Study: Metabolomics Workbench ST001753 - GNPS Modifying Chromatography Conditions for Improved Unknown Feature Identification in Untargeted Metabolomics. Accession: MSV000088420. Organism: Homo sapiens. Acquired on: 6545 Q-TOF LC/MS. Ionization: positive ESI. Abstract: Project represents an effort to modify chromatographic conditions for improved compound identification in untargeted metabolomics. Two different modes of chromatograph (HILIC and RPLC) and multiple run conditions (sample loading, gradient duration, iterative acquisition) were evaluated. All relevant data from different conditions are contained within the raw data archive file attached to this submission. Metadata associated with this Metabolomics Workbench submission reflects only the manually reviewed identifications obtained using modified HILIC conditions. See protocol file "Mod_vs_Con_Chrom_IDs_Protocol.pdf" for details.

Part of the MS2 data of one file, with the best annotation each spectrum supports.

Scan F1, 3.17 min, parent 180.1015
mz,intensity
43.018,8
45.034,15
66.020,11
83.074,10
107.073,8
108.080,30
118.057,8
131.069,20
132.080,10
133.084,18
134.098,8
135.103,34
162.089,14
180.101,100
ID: Likely formula C10H13NO2 ([M+H]+, ion C10H14NO2+).
Possible structures for C10H13NO2 [M+H]+ (probability): CCc1cnc(C)c(CC(=O)O)c1 (in silico), p=11% | 2-Hydroxy-n-methyl-n-phenylpropanamide, CC(O)C(=O)N(C)c1ccccc1, p=9% | not listed, p=80%

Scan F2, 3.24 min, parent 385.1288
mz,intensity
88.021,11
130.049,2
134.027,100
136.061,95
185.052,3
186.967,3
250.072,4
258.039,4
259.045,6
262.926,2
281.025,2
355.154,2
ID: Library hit: S-adenosylhomocysteine; C14H20N6O5S; [M+H]+; c1nc2c(N)ncnc2n1C1OC(CSCCC(N)C(=O)O)C(O)C1O.

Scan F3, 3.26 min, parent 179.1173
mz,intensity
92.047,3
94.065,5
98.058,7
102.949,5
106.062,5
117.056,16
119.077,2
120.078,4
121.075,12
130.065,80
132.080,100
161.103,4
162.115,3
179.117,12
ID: Ion formula C10H15N2O+; adduct and structure open.

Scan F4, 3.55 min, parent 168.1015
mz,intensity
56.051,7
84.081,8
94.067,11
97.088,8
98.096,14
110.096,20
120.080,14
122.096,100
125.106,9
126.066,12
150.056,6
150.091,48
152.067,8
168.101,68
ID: Likely formula C9H13NO2 ([M+H]+, ion C9H14NO2+).
Possible structures (probability): Ecgonine, CN1C2CCC1C(C(=O)O)C(O)C2 as [M+H-H2O]+, p=10% | 1-propyl-2-hydroxyacetylpyrrole, CCCn1cccc1C(=O)CO as [M+H]+, p=9% | CC1=CC(C2CCCN2)OC1=O as [M+H]+, p=4% | not listed, p=77%

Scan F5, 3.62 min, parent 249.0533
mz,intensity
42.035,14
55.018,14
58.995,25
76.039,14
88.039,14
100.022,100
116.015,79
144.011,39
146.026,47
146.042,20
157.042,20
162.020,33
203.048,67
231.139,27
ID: Likely formula C8H12N2O5S ([M+H]+, ion C8H13N2O5S+).
Possible structures for C8H12N2O5S [M+H]+ (probability): CC1(C(=O)O)NC(C(=O)NCC(=O)O)CS1 (in silico), p=17% | O=C(O)CNC(=O)C1CSCC(C(=O)O)N1 (in silico), p=3% | not listed, p=80%

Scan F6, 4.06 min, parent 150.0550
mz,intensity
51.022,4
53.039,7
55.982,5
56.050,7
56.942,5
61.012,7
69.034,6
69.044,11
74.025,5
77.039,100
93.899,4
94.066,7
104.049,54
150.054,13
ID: Likely formula C8H7NO2 ([M+H]+, ion C8H8NO2+).

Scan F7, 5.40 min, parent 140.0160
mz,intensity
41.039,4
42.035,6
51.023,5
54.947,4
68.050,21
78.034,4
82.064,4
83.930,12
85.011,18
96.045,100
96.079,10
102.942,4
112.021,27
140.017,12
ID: Ion formula C6H6NOS+; adduct and structure open.

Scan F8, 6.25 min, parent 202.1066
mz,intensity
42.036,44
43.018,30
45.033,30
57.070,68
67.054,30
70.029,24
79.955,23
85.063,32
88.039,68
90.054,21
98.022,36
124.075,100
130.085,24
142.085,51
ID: Ion formula C9H16NO4+; adduct and structure open.
Possible structures for C9H17NO5 [M+H-H2O]+ (probability): pantothenic acid, CC(C)(CO)C(O)C(=O)NCCC(=O)O, p=26% | not listed, p=74%

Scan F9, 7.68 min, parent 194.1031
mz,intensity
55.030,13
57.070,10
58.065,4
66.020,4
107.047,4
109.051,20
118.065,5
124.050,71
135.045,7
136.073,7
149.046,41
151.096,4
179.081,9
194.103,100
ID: Likely formula C8H11N5O ([M+H]+, ion C8H12N5O+). Likely class: Imidazopyrimidines.
Possible structures for C8H11N5O [M+H]+ (probability): CN(C)c1nc(O)c2c(ncn2C)n1, p=38% | 6-(dimethylamino)-9-methyl-3H-purin-2-one, CN(C)c1nc(=O)[nH]c2c1ncn2C, p=6% | 2-(dimethylamino)-9-methyl-1H-purin-6-one, CN(C)c1nc2c(ncn2C)c(=O)[nH]1, p=6% | not listed, p=50%

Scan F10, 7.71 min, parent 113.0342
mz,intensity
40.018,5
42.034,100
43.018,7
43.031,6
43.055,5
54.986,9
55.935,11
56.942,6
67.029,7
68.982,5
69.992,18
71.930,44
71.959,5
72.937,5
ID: Likely formula C4H4N2O2 ([M+H]+, ion C4H5N2O2+).

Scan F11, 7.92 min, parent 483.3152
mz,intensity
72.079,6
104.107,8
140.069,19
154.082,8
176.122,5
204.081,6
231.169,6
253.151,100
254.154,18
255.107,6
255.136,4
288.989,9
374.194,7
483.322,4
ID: No confident match or formula.

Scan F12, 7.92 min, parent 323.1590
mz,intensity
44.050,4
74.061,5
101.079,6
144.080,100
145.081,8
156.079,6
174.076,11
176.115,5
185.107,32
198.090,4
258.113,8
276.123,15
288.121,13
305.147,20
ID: Likely formula C16H22N2O5 ([M+H]+, ion C16H23N2O5+).
Possible structures for C16H22N2O5 [M+H]+ (probability): OCC1OC(O)C(NCCc2c[nH]c3ccccc23)C(O)C1O (in silico), p=7% | NCCc1cn(C2OC(CO)C(O)C(O)C2O)c2ccccc12, p=6% | OCC1OC(NCCc2c[nH]c3ccccc23)C(O)C(O)C1O (in silico), p=3% | not listed, p=84%

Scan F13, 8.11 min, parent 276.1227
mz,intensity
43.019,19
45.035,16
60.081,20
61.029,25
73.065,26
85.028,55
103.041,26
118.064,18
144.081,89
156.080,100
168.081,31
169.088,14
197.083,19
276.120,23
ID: Ion formula C15H18NO4+; adduct and structure open.

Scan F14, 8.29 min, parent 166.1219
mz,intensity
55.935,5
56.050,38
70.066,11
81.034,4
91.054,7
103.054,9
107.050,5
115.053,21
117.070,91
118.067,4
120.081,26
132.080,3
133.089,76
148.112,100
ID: Ion formula C10H16NO+; adduct and structure open.

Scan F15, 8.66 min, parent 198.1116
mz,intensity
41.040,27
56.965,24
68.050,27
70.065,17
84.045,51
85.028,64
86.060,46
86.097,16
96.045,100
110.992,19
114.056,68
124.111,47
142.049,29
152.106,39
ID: Ion formula C10H16NO3+; adduct and structure open.

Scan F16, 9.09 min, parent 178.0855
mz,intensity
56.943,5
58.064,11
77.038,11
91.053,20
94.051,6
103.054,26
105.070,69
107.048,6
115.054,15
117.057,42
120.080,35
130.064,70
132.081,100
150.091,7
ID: Ion formula C10H12NO2+; adduct and structure open.
Possible structures for C10H11NO2 [M+H]+ (probability): 1,2,3,4-Tetrahydroisoquinoline-3-carboxylic acid, O=C(O)C1Cc2ccccc2CN1, p=19% | not listed, p=81%

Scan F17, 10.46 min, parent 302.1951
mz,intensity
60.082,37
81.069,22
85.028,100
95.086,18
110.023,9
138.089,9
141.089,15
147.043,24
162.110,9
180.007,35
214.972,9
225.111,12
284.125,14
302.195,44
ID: Fragments are those of a acylcarnitine. Mass fits CAR 8:1;O, C15H27NO5, as [M+H]+.

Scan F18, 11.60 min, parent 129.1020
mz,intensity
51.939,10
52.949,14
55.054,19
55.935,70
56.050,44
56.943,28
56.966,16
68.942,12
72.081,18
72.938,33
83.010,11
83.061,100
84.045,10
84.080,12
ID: Likely formula C6H12N2O ([M+H]+, ion C6H13N2O+).
Possible structures for C6H12N2O [M+H]+ (probability): NC1CCCCNC1=O, p=33% | Piperidine-2-carboxamide, NC(=O)C1CCCCN1, p=7% | OCCC1CNC=CN1 (in silico), p=5% | not listed, p=55%

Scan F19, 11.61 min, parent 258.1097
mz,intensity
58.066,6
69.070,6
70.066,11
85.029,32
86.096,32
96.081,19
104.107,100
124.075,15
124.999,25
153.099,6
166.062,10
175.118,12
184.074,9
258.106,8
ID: Ion formula C8H21NO6P+; adduct and structure open.

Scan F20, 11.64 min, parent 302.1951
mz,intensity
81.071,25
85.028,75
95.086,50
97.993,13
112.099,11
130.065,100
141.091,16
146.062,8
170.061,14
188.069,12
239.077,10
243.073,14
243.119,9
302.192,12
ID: [M+H]+ of CAR 8:1;O, C15H27NO5 (rule-based lipid annotation). The places of the oxygens and of any double bond are not determined.

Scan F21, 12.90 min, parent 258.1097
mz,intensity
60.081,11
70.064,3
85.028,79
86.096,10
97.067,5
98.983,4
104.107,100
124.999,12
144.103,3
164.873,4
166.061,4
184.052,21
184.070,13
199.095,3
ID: Ion formula C8H21NO6P+; adduct and structure open.

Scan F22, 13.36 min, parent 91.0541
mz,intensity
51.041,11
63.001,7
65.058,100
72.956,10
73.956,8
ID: Not annotated.

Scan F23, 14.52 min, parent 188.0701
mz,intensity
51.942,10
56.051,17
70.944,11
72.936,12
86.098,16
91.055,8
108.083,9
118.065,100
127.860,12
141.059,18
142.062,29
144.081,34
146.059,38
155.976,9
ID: Ion formula C11H10NO2+; adduct and structure open.

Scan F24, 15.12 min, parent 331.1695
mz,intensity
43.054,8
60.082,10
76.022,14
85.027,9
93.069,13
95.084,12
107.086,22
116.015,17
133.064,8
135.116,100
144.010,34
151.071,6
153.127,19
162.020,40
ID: Ion formula C15H27N2O4S+; adduct and structure open.

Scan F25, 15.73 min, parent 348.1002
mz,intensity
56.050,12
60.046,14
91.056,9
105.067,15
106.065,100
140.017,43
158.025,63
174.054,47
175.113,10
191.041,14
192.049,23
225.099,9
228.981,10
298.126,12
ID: Likely formula C16H17N3O4S ([M+H]+, ion C16H18N3O4S+). Likely class: Lactams.
Possible structures for C16H17N3O4S [M+H]+ (probability): CC1=CSC2C(NC(=O)C(N)c3ccccc3)C(=O)N2C1C(=O)O, p=9% | C=C1CSC2C(NC(=O)C(N)c3ccccc3)C(=O)N2C1C(=O)O, p=3% | not listed, p=88%

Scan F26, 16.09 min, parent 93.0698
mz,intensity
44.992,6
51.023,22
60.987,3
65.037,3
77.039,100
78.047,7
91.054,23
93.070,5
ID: Ion formula C7H9+; adduct and structure open.

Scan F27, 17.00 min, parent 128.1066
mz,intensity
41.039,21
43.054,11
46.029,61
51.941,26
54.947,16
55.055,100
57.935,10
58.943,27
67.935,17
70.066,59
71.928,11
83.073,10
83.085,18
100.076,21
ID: Likely formula C7H13NO ([M+H]+, ion C7H14NO+).
Possible structures for C7H13NO [M+H]+ (probability): N-Cyclohexylformamide, O=CNC1CCCCC1, p=42% | not listed, p=58%

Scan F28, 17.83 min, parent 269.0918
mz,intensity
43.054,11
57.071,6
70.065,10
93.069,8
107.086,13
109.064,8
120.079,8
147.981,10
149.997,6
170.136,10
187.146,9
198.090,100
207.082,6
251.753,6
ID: Ion formula C15H13N2O3+; adduct and structure open. May be an in-source fragment.

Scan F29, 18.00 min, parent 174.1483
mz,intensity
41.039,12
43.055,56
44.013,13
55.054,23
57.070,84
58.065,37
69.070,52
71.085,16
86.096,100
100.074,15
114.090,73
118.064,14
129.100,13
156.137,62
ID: Ion formula C9H20NO2+; adduct and structure open.

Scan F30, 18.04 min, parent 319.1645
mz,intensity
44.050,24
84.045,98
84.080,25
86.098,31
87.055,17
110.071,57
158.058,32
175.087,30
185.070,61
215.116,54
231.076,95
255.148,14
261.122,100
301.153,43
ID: Level 4: C17H22N2O4 | [M+H]+.

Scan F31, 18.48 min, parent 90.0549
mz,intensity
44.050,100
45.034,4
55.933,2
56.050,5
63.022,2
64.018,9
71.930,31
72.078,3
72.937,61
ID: Likely formula C3H7NO2 ([M+H]+, ion C3H8NO2+).
Possible structures for C3H7NO2 [M+H]+ (probability): Alanine, CC(N)C(=O)O, p=26% | beta-Alanine, NCCC(=O)O, p=5% | not listed, p=69%

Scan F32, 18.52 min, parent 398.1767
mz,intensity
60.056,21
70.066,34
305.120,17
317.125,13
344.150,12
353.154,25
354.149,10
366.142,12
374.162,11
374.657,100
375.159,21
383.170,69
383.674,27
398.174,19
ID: No annotation.

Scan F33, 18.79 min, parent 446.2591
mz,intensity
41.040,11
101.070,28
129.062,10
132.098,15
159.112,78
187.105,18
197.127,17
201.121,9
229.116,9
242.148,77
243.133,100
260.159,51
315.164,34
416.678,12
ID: Likely formula C19H35N5O7 ([M+H]+, ion C19H36N5O7+). Likely class: Carboxylic acids and derivatives.
Possible structures for C19H35N5O7 [M+H]+ (probability): CC(C)CC(NC(=O)C(CCC(N)=O)NC(=O)C(NC(=O)C(N)CO)C(C)C)C(=O)O (in silico), p=11% | not listed, p=89%
